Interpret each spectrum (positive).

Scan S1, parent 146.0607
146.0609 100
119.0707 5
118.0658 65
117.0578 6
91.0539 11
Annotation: Composition C9H8NO+; not identified further. Estimated probability 1.00. Retention 2.5 min.
Peak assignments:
m/z 146.0609 precursor
m/z 118.0658 C8H8N+
m/z 91.0539 C7H7+

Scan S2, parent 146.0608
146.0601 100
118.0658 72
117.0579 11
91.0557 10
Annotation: Composition C9H8NO+; not identified further. Estimated probability 1.00. Retention 2.5 min.
Peak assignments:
m/z 146.0601 precursor
m/z 118.0658 C8H8N+
m/z 117.0579 C8H7N+•

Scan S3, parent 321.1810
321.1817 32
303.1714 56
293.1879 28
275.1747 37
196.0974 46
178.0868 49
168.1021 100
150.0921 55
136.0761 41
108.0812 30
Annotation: Composition C17H25N2O4+; not identified further. Estimated probability 1.00. Retention 2.6 min.
Peak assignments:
m/z 321.1817 precursor
m/z 303.1714 C17H23N2O3+
m/z 293.1879 C16H25N2O3+
m/z 196.0974 C10H14NO3+
m/z 178.0868 C10H12NO2+
m/z 168.1021 C9H14NO2+
m/z 150.0921 C9H12NO+
m/z 136.0761 C8H10NO+
m/z 108.0812 C7H10N+

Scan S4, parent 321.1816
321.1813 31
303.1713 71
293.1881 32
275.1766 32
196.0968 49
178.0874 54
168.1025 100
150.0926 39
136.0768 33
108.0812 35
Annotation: Composition C17H25N2O4+; not identified further. Estimated probability 1.00. Retention 2.6 min.
Peak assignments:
m/z 321.1813 precursor
m/z 303.1713 C17H23N2O3+
m/z 293.1881 C16H25N2O3+
m/z 275.1766 C16H23N2O2+
m/z 196.0968 C10H14NO3+
m/z 178.0874 C10H12NO2+
m/z 168.1025 C9H14NO2+
m/z 150.0926 C9H12NO+
m/z 136.0768 C8H10NO+
m/z 108.0812 C7H10N+

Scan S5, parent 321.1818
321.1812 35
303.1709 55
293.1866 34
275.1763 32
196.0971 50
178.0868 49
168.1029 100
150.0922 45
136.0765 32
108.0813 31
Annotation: Composition C17H25N2O4+; not identified further. Estimated probability 1.00. Retention 2.7 min.
Peak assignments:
m/z 321.1812 precursor
m/z 303.1709 C17H23N2O3+
m/z 293.1866 C16H25N2O3+
m/z 275.1763 C16H23N2O2+
m/z 196.0971 C10H14NO3+
m/z 178.0868 C10H12NO2+
m/z 168.1029 C9H14NO2+
m/z 150.0922 C9H12NO+
m/z 136.0765 C8H10NO+
m/z 108.0813 C7H10N+

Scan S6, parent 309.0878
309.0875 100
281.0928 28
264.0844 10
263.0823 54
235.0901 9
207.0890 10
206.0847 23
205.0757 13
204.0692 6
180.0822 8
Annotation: C17H13N2O4+; most likely C17H12N2O4 as [M+H]+. No structure assigned. Estimated probability 0.95. Retention 2.9 min.
Peak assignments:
m/z 309.0875 precursor
m/z 281.0928 C16H13N2O3+
m/z 263.0823 C16H11N2O2+
m/z 206.0847 C14H10N2+•
m/z 204.0692 C14H8N2+•
m/z 180.0822 C13H10N+
Ranked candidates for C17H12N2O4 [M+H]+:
Flazin, O=C(O)c1cc2c([nH]c3ccccc32)c(-c2ccc(CO)o2)n1: 52%
O=C1c2ncccc2-c2[nH]c(=O)c3cc(CO)c(CO)cc3c21: 3%
other: 45%

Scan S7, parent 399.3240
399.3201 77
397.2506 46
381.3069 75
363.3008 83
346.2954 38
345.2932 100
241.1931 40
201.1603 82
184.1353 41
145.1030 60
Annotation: No annotation. Retention 2.9 min.

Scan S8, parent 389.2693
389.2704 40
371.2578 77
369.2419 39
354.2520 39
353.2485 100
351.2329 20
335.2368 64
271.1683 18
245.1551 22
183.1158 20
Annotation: Composition C24H37O4+; not identified further. Estimated probability 1.00. Retention 3.0 min.
Peak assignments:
m/z 389.2704 precursor
m/z 371.2578 C24H35O3+
m/z 353.2485 C24H33O2+
m/z 335.2368 C24H31O+
m/z 245.1551 C16H21O2+

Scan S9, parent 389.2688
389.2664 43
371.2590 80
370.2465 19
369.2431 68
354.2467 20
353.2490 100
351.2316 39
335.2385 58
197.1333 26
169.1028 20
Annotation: Composition C24H37O4+; not identified further. Likely class: Steroids and steroid derivatives. Estimated probability 1.00. Retention 3.1 min.
Peak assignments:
m/z 389.2664 precursor
m/z 371.2590 C24H35O3+
m/z 353.2490 C24H33O2+
m/z 335.2385 C24H31O+
m/z 197.1333 C15H17+

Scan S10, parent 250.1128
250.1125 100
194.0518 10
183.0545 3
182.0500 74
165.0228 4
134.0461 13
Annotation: C11H16N5S+; most likely C11H15N5S as [M+H]+. No structure assigned. Likely class: Imidazopyrimidines. Estimated probability 0.98. Retention 3.1 min.
Peak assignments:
m/z 250.1125 precursor
m/z 182.0500 C6H8N5S+
m/z 165.0228 C6H5N4S+
m/z 134.0461 C5H4N5+
Ranked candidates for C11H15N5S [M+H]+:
N-(3-methylbut-2-enyl)-2-methylsulfanyl-7H-purin-6-amine, CSc1nc(NCC=C(C)C)c2[nH]cnc2n1: 34%
other: 66%

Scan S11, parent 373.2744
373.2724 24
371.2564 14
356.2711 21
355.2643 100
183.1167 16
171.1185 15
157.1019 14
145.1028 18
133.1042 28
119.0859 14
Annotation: Composition C24H37O3+; not identified further. Likely class: Steroids and steroid derivatives. Estimated probability 1.00. Retention 3.2 min.
Peak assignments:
m/z 373.2724 precursor
m/z 356.2711 C24H36O2+•
m/z 355.2643 C24H35O2+
m/z 183.1167 C14H15+
m/z 157.1019 C12H13+
m/z 119.0859 C9H11+

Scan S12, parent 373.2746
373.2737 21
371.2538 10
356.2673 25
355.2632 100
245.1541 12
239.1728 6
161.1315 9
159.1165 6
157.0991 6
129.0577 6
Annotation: Composition C24H37O3+; not identified further. Likely class: Steroids and steroid derivatives. Estimated probability 1.00. Retention 3.2 min.
Peak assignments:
m/z 373.2737 precursor
m/z 355.2632 C24H35O2+
m/z 245.1541 C16H21O2+
m/z 159.1165 C12H15+

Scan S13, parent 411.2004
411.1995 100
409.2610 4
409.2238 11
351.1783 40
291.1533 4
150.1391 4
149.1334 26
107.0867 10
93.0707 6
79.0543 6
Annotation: C19H32NaO8+; most likely C19H32O8 as [M+Na]+. No structure assigned. Likely class: Carboxylic acids and derivatives. Estimated probability 0.95. Retention 3.5 min.
Peak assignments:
m/z 411.1995 precursor
m/z 351.1783 C17H28NaO6+
m/z 149.1334 C11H17+
m/z 107.0867 C8H11+
m/z 93.0707 C7H9+
m/z 79.0543 C6H7+

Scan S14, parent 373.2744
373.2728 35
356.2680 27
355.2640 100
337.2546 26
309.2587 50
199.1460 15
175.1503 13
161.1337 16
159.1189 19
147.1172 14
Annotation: Composition C24H37O3+; not identified further. Likely class: Steroids and steroid derivatives. Estimated probability 1.00. Retention 3.5 min.
Peak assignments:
m/z 373.2728 precursor
m/z 355.2640 C24H35O2+
m/z 337.2546 C24H33O+
m/z 309.2587 C23H33+
m/z 161.1337 C12H17+
m/z 147.1172 C11H15+
Ranked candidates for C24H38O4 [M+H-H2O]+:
3a,7k-chenodeoxy-cholic-acid, CC(CCC(=O)O)C1CCC2C3C(=O)CC4CC(O)CCC4(C)C3CCC12C: 10%
12-Ketolithocholic acid, CC(CCC(=O)O)C1CCC2C3CCC4CC(O)CCC4(C)C3CC(=O)C12C: 4%
other: 86%

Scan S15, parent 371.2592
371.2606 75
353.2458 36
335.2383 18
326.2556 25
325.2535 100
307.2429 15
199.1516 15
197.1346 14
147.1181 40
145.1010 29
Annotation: Composition C24H35O3+; not identified further. Likely class: Steroids and steroid derivatives. Estimated probability 1.00. Retention 3.6 min.
Peak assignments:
m/z 371.2606 precursor
m/z 335.2383 C24H31O+
m/z 325.2535 C23H33O+
m/z 307.2429 C23H31+
m/z 147.1181 C11H15+
m/z 145.1010 C11H13+
Ranked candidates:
3,12-Diketocholanic acid, CC(CCC(=O)O)C1CCC2C3CCC4CC(=O)CCC4(C)C3CC(=O)C12C as [M+H-H2O]+: 38%
3-alpha-7-beta-12-keto, CC(CCC(=O)O)C1CCC2C3C(O)CC4CC(O)CCC4(C)C3CC(=O)C12C as [M+H-2H2O]+: 3%
other: 59%

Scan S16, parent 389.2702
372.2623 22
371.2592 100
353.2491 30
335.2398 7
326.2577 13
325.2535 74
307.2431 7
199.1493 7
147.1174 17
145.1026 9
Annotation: Composition C24H37O4+; not identified further. Likely class: Steroids and steroid derivatives. Estimated probability 1.00. Retention 3.6 min.
Peak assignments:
m/z 371.2592 C24H35O3+
m/z 353.2491 C24H33O2+
m/z 325.2535 C23H33O+
m/z 307.2431 C23H31+
m/z 199.1493 C15H19+
m/z 147.1174 C11H15+
m/z 145.1026 C11H13+

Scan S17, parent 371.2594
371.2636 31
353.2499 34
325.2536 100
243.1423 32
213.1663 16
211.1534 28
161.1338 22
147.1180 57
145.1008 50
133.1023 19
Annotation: Composition C24H35O3+; not identified further. Estimated probability 0.99. Retention 3.6 min.
Peak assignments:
m/z 371.2636 precursor
m/z 353.2499 C24H33O2+
m/z 325.2536 C23H33O+
m/z 161.1338 C12H17+
m/z 147.1180 C11H15+
m/z 145.1008 C11H13+
m/z 133.1023 C10H13+

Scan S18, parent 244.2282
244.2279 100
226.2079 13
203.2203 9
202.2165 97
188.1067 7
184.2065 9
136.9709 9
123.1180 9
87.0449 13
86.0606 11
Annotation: C14H30NO2+; most likely C14H29NO2 as [M+H]+. No structure assigned. Likely class: Carboxylic acids and derivatives. Estimated probability 0.94. Retention 3.7 min.
Peak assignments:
m/z 244.2279 precursor
m/z 202.2165 C12H28NO+
m/z 184.2065 C12H26N+
m/z 123.1180 C9H15+
m/z 87.0449 C4H7O2+
m/z 86.0606 C4H8NO+
Ranked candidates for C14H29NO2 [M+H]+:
CCCCCCCCCCN(CCO)C(C)=O (in silico): 21%
other: 79%

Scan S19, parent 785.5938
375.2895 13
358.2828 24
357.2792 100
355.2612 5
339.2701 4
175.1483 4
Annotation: Level 2: Deoxycholic acid | C24H40O4 | [2M+H]+ | CC(CCC(=O)O)C1CCC2C3CCC4CC(O)CCC4(C)C3CC(O)C12C Could also be CC(CCC(=O)O)C1CCC2C3CCC4CC(O)CC(O)C4(C)C3CCC12C. Compound class: Lipids and lipid-like molecules / Steroids and steroid derivatives. Retention 3.8 min.
Peak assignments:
m/z 375.2895 C24H39O3+
m/z 357.2792 C24H37O2+
m/z 339.2701 C24H35O+
m/z 175.1483 C13H19+

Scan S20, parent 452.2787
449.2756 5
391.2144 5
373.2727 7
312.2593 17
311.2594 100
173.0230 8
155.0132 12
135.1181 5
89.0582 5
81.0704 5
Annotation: LPE 16:1, C21H42NO7P, [M+H]+; lysophosphatidylethanolamine by its class-specific fragments. The chain is known only by its carbons and double bonds. Retention 3.9 min.
Peak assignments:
m/z 311.2594 C19H35O3+
m/z 135.1181 C10H15+
m/z 81.0704 C6H9+

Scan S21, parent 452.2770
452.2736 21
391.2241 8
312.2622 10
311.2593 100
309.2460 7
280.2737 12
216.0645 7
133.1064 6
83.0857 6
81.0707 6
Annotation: lysophosphatidylethanolamine; LPE 16:1; C21H42NO7P; [M+H]+. Retention 3.9 min.
Peak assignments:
m/z 452.2736 precursor
m/z 391.2241 C19H36O6P+
m/z 311.2593 C19H35O3+
m/z 216.0645 C5H15NO6P+
m/z 83.0857 C6H11+
m/z 81.0707 C6H9+

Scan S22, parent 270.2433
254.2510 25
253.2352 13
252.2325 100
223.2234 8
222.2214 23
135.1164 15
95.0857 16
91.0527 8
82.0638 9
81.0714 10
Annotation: Composition C16H32NO2+; not identified further. Estimated probability 0.99. Retention 3.9 min.
Peak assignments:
m/z 252.2325 C16H30NO+
m/z 222.2214 C15H28N+
m/z 135.1164 C10H15+
m/z 95.0857 C7H11+

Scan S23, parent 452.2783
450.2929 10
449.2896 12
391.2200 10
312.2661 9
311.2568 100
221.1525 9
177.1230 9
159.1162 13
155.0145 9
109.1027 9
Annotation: Lipid: LPE 16:1 (C21H42NO7P, [M+H]+). Retention 3.9 min.

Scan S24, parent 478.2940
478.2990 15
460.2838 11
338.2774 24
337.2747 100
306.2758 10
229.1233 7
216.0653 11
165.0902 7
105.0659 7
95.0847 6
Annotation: [M+H]+ of LPE 18:2, C23H44NO7P (rule-based lipid annotation). Retention 4.0 min.
Peak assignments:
m/z 478.2990 precursor
m/z 460.2838 C23H43NO6P+
m/z 337.2747 C21H37O3+
m/z 229.1233 C15H17O2+
m/z 216.0653 C12H10NO3+

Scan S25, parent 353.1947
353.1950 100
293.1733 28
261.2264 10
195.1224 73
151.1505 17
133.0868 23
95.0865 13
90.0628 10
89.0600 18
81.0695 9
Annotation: C17H30NaO6+; most likely C17H30O6 as [M+Na]+. No structure assigned. Estimated probability 0.93. Retention 4.1 min.
Peak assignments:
m/z 353.1950 precursor
m/z 293.1733 C15H26NaO4+
m/z 195.1224 C8H19O5+
m/z 133.0868 C6H13O3+
m/z 95.0865 C7H11+
m/z 89.0600 C4H9O2+
m/z 81.0695 C6H9+
Ranked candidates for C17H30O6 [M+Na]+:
CCCCCCCCC(OC(C)=O)C(COC(C)=O)OC(C)=O (in silico): 5%
2,2-bis(acetyloxymethyl)nonyl acetate, CCCCCCCC(COC(C)=O)(COC(C)=O)COC(C)=O: 5%
other: 90%

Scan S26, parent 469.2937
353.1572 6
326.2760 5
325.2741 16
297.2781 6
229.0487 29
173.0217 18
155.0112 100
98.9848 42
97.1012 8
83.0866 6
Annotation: Lipid LPG O-16:1 (C22H45O8P, [M+H]+); chains and positions are not fixed. Estimated probability 0.90. Retention 4.1 min.
Peak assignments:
m/z 325.2741 C20H37O3+
m/z 229.0487 C6H14O7P+
m/z 173.0217 C3H10O6P+
m/z 155.0112 C3H8O5P+
m/z 98.9848 H4O4P+
m/z 97.1012 C7H13+
m/z 83.0866 C6H11+

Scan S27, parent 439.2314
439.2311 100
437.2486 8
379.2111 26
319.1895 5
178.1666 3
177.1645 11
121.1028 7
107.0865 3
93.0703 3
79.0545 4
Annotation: C21H36NaO8+; most likely C21H36O8 as [M+Na]+. No structure assigned. Estimated probability 0.95. Retention 4.1 min.
Peak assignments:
m/z 439.2311 precursor
m/z 379.2111 C19H32NaO6+
m/z 319.1895 C17H28NaO4+
m/z 177.1645 C13H21+
m/z 107.0865 C8H11+
m/z 93.0703 C7H9+
m/z 79.0545 C6H7+

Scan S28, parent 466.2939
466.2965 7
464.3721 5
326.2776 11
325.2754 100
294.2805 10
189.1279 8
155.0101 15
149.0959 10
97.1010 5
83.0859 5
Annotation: Level 3: LPE 17:1 | C22H44NO7P | [M+H]+. Retention 4.1 min.
Peak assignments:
m/z 466.2965 precursor
m/z 325.2754 C20H37O3+
m/z 294.2805 C19H36NO+
m/z 189.1279 C13H17O+
m/z 155.0101 C3H8O5P+
m/z 149.0959 C10H13O+
m/z 97.1010 C7H13+
m/z 83.0859 C6H11+

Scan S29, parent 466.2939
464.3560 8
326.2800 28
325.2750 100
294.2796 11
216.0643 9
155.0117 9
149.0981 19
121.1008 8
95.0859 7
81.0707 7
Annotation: LPE 17:1, C22H44NO7P, [M+H]+; lysophosphatidylethanolamine by its class-specific fragments. Retention 4.2 min.
Peak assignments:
m/z 325.2750 C20H37O3+
m/z 294.2796 C19H36NO+
m/z 216.0643 C5H15NO6P+
m/z 155.0117 C3H8O5P+
m/z 121.1008 C9H13+
m/z 95.0859 C7H11+
m/z 81.0707 C6H9+

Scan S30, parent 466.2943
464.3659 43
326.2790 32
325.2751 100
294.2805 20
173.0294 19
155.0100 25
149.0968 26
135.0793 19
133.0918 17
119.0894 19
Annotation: Level 3: LPE 17:1 | C22H44NO7P | [M+H]+. Retention 4.2 min.
Peak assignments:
m/z 325.2751 C20H37O3+
m/z 294.2805 C19H36NO+
m/z 155.0100 C3H8O5P+
m/z 149.0968 C10H13O+

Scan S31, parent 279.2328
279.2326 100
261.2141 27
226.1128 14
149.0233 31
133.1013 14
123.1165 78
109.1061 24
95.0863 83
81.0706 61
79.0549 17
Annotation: Composition C18H31O2+; not identified further. Estimated probability 0.99. Retention 4.2 min.
Peak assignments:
m/z 279.2326 precursor
m/z 133.1013 C10H13+
m/z 123.1165 C9H15+
m/z 95.0863 C7H11+
m/z 81.0706 C6H9+
m/z 79.0549 C6H7+

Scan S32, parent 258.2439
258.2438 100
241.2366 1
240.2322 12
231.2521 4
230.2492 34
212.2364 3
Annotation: C15H32NO2+; most likely C15H31NO2 as [M+H]+. No structure assigned. Estimated probability 0.95. Retention 4.3 min.
Peak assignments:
m/z 258.2438 precursor
m/z 240.2322 C15H30NO+
m/z 230.2492 C14H32NO+

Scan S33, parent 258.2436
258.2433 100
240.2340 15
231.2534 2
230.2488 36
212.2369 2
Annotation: C15H32NO2+; most likely C15H31NO2 as [M+H]+. No structure assigned. Estimated probability 0.94. Retention 4.3 min.
Peak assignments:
m/z 258.2433 precursor
m/z 230.2488 C14H32NO+

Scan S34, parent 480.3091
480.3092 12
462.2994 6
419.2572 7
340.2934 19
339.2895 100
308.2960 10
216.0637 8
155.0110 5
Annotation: [M+H]+ of LPE 18:1, C23H46NO7P (rule-based lipid annotation). Retention 4.4 min.
Peak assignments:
m/z 480.3092 precursor
m/z 462.2994 C23H45NO6P+
m/z 419.2572 C21H40O6P+
m/z 339.2895 C21H39O3+
m/z 308.2960 C20H38NO+
m/z 216.0637 C5H15NO6P+
m/z 155.0110 C3H8O5P+

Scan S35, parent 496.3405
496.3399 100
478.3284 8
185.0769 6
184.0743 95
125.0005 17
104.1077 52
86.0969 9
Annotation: [M+H]+ of LPC 16:0, C24H50NO7P (rule-based lipid annotation). Retention 4.4 min.
Peak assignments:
m/z 496.3399 precursor
m/z 184.0743 C5H15NO4P+
m/z 125.0005 C2H6O4P+
m/z 104.1077 C5H14NO+
m/z 86.0969 C5H12N+

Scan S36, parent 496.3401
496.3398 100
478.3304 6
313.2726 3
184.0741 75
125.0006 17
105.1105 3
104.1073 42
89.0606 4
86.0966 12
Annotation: Lipid: LPC 16:0 (C24H50NO7P, [M+H]+). Branching and the place of the chain on the backbone are not determined. Retention 4.4 min.
Peak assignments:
m/z 496.3398 precursor
m/z 478.3304 C24H49NO6P+
m/z 184.0741 C5H15NO4P+
m/z 125.0006 C2H6O4P+
m/z 104.1073 C5H14NO+
m/z 86.0966 C5H12N+

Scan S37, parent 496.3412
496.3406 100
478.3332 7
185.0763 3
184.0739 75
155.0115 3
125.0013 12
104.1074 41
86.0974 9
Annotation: lysophosphatidylcholine; LPC 16:0; C24H50NO7P; [M+H]+. Retention 4.4 min.
Peak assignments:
m/z 496.3406 precursor
m/z 184.0739 C5H15NO4P+
m/z 155.0115 C3H8O5P+
m/z 104.1074 C5H14NO+
m/z 86.0974 C5H12N+

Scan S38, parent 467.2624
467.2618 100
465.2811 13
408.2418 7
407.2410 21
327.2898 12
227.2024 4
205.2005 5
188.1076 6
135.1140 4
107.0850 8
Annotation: Composition C23H40NaO8+; not identified further. Estimated probability 0.91. Retention 4.5 min.
Peak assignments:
m/z 467.2618 precursor
m/z 407.2410 C21H36NaO6+
m/z 327.2898 C20H39O3+
m/z 107.0850 C8H11+

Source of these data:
Sample origin: Homo sapiens
MS platform: maXis
Preparation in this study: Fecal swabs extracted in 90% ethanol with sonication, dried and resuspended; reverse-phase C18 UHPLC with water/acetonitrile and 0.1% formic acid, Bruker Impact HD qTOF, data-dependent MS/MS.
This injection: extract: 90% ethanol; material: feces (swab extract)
Study: AMG 500 09202016
